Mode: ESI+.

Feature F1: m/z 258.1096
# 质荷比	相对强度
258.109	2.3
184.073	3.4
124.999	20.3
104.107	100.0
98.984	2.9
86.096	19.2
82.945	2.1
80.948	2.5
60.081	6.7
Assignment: Fragment formulas: 124.999 C2H6O4P+, 104.107 C5H14NO+, 86.096 C5H12N+. The ion is C8H21NO6P+. Class: Glycerophospholipids. RT = 1.1 min CE 35.

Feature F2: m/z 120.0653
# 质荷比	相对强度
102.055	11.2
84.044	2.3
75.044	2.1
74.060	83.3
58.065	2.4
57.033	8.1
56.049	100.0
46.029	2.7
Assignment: Assigned ions: 102.055 C4H8NO2+, 74.060 C3H8NO+, 57.033 C3H5O+, 56.049 C3H6N+. Likely formula C4H9NO3 ([M+H]+, ion C4H10NO3+). Class: Carboxylic acids and derivatives. RT = 1.1 min CE 35.

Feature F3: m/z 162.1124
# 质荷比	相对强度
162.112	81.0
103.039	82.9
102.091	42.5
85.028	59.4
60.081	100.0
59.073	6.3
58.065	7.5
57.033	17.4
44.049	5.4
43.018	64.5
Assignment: The ion is C7H16NO3+. Class: Organonitrogen compounds. RT = 1.0 min CE 35.

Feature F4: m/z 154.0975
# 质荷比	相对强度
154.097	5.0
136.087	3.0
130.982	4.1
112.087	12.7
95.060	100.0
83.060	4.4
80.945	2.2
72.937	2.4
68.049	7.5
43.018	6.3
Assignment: Main product ions: 136.087 C7H10N3+, 112.087 C5H10N3+, 95.060 C5H7N2+, 83.060 C4H7N2+, 68.049 C4H6N+, 43.018 C2H3O+. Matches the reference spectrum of N-Acetylhistamine. Formula C7H11N3O, ion [M+H]+, structure [nH]1cnc(CCNC(C)=O)c1. (Carboxylic acids and derivatives). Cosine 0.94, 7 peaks. RT = 1.3 min CE 35.

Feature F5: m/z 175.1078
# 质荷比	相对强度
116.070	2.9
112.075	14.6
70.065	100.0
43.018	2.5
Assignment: Likely formula C7H14N2O3 ([M+H]+, ion C7H15N2O3+). Class: Carboxylic acids and derivatives. RT = 1.2 min CE 35.

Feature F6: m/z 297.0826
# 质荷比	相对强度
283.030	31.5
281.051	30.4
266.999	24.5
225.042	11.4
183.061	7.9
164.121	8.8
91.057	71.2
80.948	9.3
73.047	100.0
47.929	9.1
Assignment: No confident match or formula. RT = 1.3 min CE 35.

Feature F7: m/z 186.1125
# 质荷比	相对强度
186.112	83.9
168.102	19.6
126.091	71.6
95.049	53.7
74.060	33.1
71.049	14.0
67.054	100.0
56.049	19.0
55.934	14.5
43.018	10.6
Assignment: Assigned ions: 126.091 C7H12NO+, 67.054 C5H7+. The ion is C9H16NO3+. RT = 1.4 min CE 35.

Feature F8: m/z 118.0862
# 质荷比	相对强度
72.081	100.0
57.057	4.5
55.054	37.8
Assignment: The ion is C5H12NO2+. Class: Carboxylic acids and derivatives. RT = 1.4 min CE 35.

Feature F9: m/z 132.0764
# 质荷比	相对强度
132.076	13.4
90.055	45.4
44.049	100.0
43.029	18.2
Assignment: [M+H]+ of Creatine (C4H9N3O2); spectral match. C(=N)(N)N(C)CC(=O)O. (Carboxylic acids and derivatives). RT = 1.1 min CE 35.

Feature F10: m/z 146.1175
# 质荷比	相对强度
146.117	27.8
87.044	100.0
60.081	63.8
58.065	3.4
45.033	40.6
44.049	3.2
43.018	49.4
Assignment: Main product ions: 87.044 C4H7O2+, 60.081 C3H10N+, 43.018 C2H3O+. Likely formula C7H16NO2 ([M]+, ion C7H16NO2+). RT = 1.1 min CE 35.
Structure candidates for C7H16NO2 [M]+, most likely first: Deoxycarnitine, C[N+](C)(C)CCCC(=O)O (0.31); Acetylcholine, CC(=O)OCC[N+](C)(C)C (0.10); something else (0.59)

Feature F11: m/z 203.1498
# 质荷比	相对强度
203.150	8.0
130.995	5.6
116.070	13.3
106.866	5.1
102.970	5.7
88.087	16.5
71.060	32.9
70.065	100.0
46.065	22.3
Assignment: Likely formula C8H18N4O2 ([M+H]+, ion C8H19N4O2+). Class: Carboxylic acids and derivatives. RT = 1.1 min CE 35.

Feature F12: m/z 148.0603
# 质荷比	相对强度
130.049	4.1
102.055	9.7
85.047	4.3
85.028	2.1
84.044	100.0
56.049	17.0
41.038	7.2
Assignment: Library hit: glutamic acid; C5H9NO4; [M+H]+; NC(CCC(=O)O)C(=O)O. Isomers are not excluded. Class: Organic acids and derivatives / Carboxylic acids and derivatives. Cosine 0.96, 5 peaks. RT = 1.1 min CE 35.

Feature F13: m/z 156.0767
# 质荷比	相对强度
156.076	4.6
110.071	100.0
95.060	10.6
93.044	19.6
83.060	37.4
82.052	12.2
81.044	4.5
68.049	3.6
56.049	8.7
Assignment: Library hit: histidine; C6H9N3O2; [M+H]+; NC(Cc1cnc[nH]1)C(=O)O. (Organic acids and derivatives > Carboxylic acids and derivatives). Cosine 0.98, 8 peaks. RT = 1.1 min CE 35.

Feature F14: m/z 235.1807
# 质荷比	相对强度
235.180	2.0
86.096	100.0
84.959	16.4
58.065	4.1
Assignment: Likely formula C14H22N2O ([M+H]+, ion C14H23N2O+). RT = 0.9 min CE 35.

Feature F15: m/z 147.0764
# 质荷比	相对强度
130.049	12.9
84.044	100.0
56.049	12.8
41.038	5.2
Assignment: Level 2: Glutamine | C5H10N2O3 | [M+H]+ | C(N)(CCC(=N)O)C(=O)O. (Organic acids and derivatives / Carboxylic acids and derivatives). RT = 1.0 min CE 35.

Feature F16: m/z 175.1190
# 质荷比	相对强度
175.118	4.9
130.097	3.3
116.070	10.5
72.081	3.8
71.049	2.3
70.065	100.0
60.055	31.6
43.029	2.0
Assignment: Main product ions: 130.097 C5H12N3O+, 116.070 C5H10NO2+, 72.081 C4H10N+, 71.049 C4H7O+, 70.065 C4H8N+. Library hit: Arginine; C6H14N4O2; [M+H]+; N=C(N)NCCCC(N)C(=O)O. No standard was run, so an isomer is possible. Belongs to Organic acids and derivatives > Carboxylic acids and derivatives. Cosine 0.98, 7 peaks. RT = 1.0 min CE 35.

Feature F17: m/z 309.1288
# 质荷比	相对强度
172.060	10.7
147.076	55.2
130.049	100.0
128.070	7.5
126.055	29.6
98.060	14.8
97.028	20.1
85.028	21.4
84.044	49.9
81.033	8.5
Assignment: Assigned ions: 147.076 C5H11N2O3+, 130.049 C5H8NO3+. Likely formula C11H20N2O8 ([M+H]+, ion C11H21N2O8+). Class: Carboxylic acids and derivatives. RT = 1.1 min CE 35.
Structure candidates for C11H20N2O8 [M+H]+, most likely first: NC(=O)CCC(NCC1(O)OCC(O)C(O)C1O)C(=O)O (0.12); NC(=O)CCC(NCC(=O)C(O)C(O)C(O)CO)C(=O)O (0.10); NC(=O)CCC(NC(C=O)C(O)C(O)C(O)CO)C(=O)O (in silico) (0.09); NC(=O)CCC(NC1OC(CO)C(O)C(O)C1O)C(=O)O (0.05); something else (0.64)

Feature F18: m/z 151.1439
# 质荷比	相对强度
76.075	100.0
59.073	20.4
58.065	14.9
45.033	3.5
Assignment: The ion is C6H19N2O2+. Class: Organonitrogen compounds. RT = 1.1 min CE 35.

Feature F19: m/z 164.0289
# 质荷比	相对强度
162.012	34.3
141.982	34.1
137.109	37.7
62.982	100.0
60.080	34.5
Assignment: No annotation. RT = 1.1 min CE 35.

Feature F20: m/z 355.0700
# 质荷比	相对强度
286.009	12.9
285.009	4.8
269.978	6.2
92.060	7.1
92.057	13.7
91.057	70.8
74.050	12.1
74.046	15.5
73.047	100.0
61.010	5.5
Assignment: Unknown. RT = 0.8 min CE 35.

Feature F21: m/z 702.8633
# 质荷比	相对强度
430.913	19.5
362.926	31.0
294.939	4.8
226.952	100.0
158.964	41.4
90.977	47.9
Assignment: Unknown. RT = 0.9 min CE 35.

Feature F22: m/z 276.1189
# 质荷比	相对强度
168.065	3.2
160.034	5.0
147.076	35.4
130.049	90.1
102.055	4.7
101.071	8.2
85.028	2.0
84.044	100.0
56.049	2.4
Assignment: The ion is C10H18N3O6+. Class: Carboxylic acids and derivatives. RT = 1.1 min CE 35.

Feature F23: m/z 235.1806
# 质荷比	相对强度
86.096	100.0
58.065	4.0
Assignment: Likely formula C14H22N2O ([M+H]+, ion C14H23N2O+). RT = 0.5 min CE 35.

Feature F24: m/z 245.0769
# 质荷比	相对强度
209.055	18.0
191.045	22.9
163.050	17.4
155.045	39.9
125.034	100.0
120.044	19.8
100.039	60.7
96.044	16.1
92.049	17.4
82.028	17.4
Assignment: Tentative: Pseudouridine (C9H12N2O6, [M+H]+), OCC1OC(c2cnc(O)nc2O)C(O)C1O, or a close isomer. (Nucleosides, nucleotides, and analogues / Nucleoside and nucleotide analogues). RT = 1.4 min CE 35.

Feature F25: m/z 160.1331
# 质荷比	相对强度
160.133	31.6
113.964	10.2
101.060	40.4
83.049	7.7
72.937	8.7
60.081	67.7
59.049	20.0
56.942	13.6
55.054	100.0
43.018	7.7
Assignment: Main product ions: 101.060 C5H9O2+, 60.081 C3H10N+, 59.049 C3H7O+, 55.054 C4H7+. The ion is C8H18NO2+. RT = 1.3 min CE 35.

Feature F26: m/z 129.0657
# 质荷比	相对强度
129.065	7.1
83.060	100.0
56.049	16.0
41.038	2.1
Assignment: Likely formula C5H8N2O2 ([M+H]+, ion C5H9N2O2+). Class: Carboxylic acids and derivatives. RT = 1.1 min CE 35.
Structure candidates for C5H8N2O2 [M+H]+, most likely first: 2-Amino-4-cyanobutanoic acid, N#CCCC(N)C(=O)O (0.14); something else (0.86)

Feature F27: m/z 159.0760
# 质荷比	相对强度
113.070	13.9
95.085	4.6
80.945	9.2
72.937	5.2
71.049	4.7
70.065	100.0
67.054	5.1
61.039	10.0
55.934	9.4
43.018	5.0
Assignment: The ion is C6H11N2O3+. RT = 1.1 min CE 35.

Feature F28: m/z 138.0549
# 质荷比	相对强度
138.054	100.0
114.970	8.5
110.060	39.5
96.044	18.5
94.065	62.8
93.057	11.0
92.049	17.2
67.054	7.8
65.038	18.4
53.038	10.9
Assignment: The ion is C7H8NO2+. Class: Pyridines and derivatives. RT = 1.1 min CE 35.

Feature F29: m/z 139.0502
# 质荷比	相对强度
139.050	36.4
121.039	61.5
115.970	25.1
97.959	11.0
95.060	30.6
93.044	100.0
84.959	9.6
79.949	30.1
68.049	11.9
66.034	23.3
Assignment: The precursor loses H2O (water) to 121.039, CO2 (carbon dioxide) to 95.060, CH2O2 (formic acid (or H2O + CO)) to 93.044. Formula C6H6N2O2, ion [M+H]+. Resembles Urocanic acid (O=C(O)C=Cc1c[nH]cn1) but not peak for peak; possibly an isomer. Belongs to Organoheterocyclic compounds / Azoles. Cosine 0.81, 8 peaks. RT = 1.4 min CE 35.

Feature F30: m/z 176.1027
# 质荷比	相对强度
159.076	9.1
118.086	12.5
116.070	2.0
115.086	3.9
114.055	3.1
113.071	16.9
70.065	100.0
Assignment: Assigned ions: 159.076 C6H11N2O3+, 115.086 C5H11N2O+, 113.071 C5H9N2O+, 70.065 C4H8N+. [M+H]+ of Citrulline (C6H13N3O3); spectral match. C(CCC(N)C(=O)O)NC(N)=O A positional isomer or stereoisomer could give the same spectrum. Belongs to Organic acids and derivatives > Carboxylic acids and derivatives. RT = 1.1 min CE 35.

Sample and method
Organism: Homo sapiens
Acquired on: Thermo Orbitrap Fusion Lumos Tribrid
Sample: material: bone marrow serum; method: reversed-phase positive; treatment: CD19 CAR T cell therapy; time: day 28 after CAR T infusion; clinical group: leukemia, long-term responder to CD19 CAR T therapy; outcome: Long-term responders
Project: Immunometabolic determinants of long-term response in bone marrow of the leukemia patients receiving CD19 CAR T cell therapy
